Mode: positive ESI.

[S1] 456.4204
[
81.0701|2,
91.0543|16 "C7H7+",
93.0701|9 "C7H9+",
119.0856|100 "C9H11+",
136.1122|29 "C9H14N+",
338.3421|3,
456.4155|8 "precursor"
]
The ion is C31H54NO+. Retention 735 s.

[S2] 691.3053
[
95.0856|3,
357.1475|100 "C13H23F2N2O7+",
375.1657|2,
550.4918|19
]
Precursor ion composition C23H49F2N4O17+; no structure assigned. Retention 786 s.

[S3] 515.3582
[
85.1013|12 "C6H13+",
89.0599|13,
111.0078|6 "C5H3O3+",
129.0184|100 "C5H5O4+",
139.0027|26,
157.0134|38 "C6H5O5+",
175.0247|2,
213.0920|2,
213.1123|32 "C11H17O4+",
241.1073|2,
245.0660|10 "C10H13O7+",
315.2169|7 "C17H31O5+"
]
C28H50O8, seen as [M+H]+. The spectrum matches Butyryl trihexyl citrate, CCCCCCOC(=O)CC(CC(=O)OCCCCCC)(OC(=O)CCC)C(=O)OCCCCCC (MSI level 2). Retention 731 s.

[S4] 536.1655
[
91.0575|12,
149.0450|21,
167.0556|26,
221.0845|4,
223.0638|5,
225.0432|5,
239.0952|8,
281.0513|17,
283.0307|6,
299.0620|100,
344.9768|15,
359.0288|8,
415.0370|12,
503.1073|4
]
Unassigned. Retention 750 s.

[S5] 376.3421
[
75.0444|1 "C3H7O2+",
79.0545|1 "C6H7+",
81.0701|1 "C6H9+",
83.0856|1 "C6H11+",
85.1014|1 "C6H13+",
88.0758|3 "C4H10NO+",
89.0597|1,
91.0540|1 "C7H7+",
93.0699|1 "C7H9+",
95.0491|1 "C6H7O+",
95.0856|1 "C7H11+",
102.0914|13 "C5H12NO+",
105.0699|1 "C8H9+",
107.0856|1 "C8H11+",
109.1012|1 "C8H13+",
116.1070|1 "C6H14NO+",
119.0857|1 "C9H11+",
121.1013|1 "C9H13+",
132.1021|1 "C6H14NO2+",
133.1013|1 "C10H13+",
134.1176|9 "C6H16NO2+",
135.0805|1 "C9H11O+",
146.1179|1 "C7H16NO2+",
147.1170|1 "C11H15+",
163.0754|1,
267.1390|1,
281.1894|1,
291.1962|1,
295.2289|1,
313.1812|1,
318.2999|1 "C18H40NO3+ loss of C3H6O",
323.1956|1,
332.3156|1 "C19H42NO3+ loss of C2H4O",
358.2490|1,
358.3473|1,
376.3425|100 "precursor"
]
Likely formula C21H46NO4 ([M]+, ion C21H46NO4+). Retention 581 s.
Ranked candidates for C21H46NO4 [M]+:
  0.07 CCCCCCCCCCCCOCC(O)C[N+](C)(CCO)CCCO (in silico)
  0.05 CCCCCCCCCCCCOCC(O)C[N+](CC)(CCO)CCO
  0.88 none of these

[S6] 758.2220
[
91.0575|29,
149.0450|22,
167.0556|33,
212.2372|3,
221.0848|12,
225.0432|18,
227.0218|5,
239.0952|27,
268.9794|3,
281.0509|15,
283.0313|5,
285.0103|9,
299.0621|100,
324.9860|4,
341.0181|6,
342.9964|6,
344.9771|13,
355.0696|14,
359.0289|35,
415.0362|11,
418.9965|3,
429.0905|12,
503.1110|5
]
Not annotated. Retention 752 s.

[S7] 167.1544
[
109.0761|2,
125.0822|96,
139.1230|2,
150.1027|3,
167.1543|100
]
No confident match or formula. Retention 696 s.

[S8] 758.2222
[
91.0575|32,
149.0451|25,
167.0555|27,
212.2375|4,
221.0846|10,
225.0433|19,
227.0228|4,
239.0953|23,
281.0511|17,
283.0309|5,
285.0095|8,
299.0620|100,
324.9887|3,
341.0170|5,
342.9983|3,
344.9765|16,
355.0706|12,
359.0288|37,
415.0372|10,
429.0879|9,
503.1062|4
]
No confident match or formula. Retention 740 s.

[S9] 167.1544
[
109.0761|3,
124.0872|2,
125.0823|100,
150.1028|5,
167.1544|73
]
Unknown. Retention 709 s.

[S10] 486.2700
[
87.0441|37 "C4H7O2+",
89.0598|7 "C4H9O2+",
99.0441|8 "C5H7O2+",
121.0648|18 "C8H9O+",
133.0860|6 "C6H13O3+",
145.0496|44 "C6H9O4+",
147.0804|2,
163.0754|10 "C10H11O2+",
177.1274|100 "C12H17O+",
189.0909|5 "C12H13O2+",
207.1017|61 "C12H15O3+",
219.1381|7 "C14H19O2+",
233.1019|23 "C10H17O6+",
263.1643|56 "C16H23O3+",
313.1647|4,
395.1704|9
]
Likely formula C24H36O9 ([M+NH4]+, ion C24H40NO9+). Retention 569 s.
Ranked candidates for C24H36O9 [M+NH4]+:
  0.17 Cc1cc(CCC(=O)OCCOCCOCCOC(=O)CCC(=O)O)cc(C(C)(C)C)c1O (in silico)
  0.83 none of these

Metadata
Source given for the study: environmental samples
Acquired on: Q Exactive
Study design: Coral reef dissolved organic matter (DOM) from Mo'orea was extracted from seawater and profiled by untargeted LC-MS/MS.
Setting: coral reef, Mo'orea
Method: Q Exactive LC-MS/MS, PPL extract
Material: seawater DOM (PPL extract)
Data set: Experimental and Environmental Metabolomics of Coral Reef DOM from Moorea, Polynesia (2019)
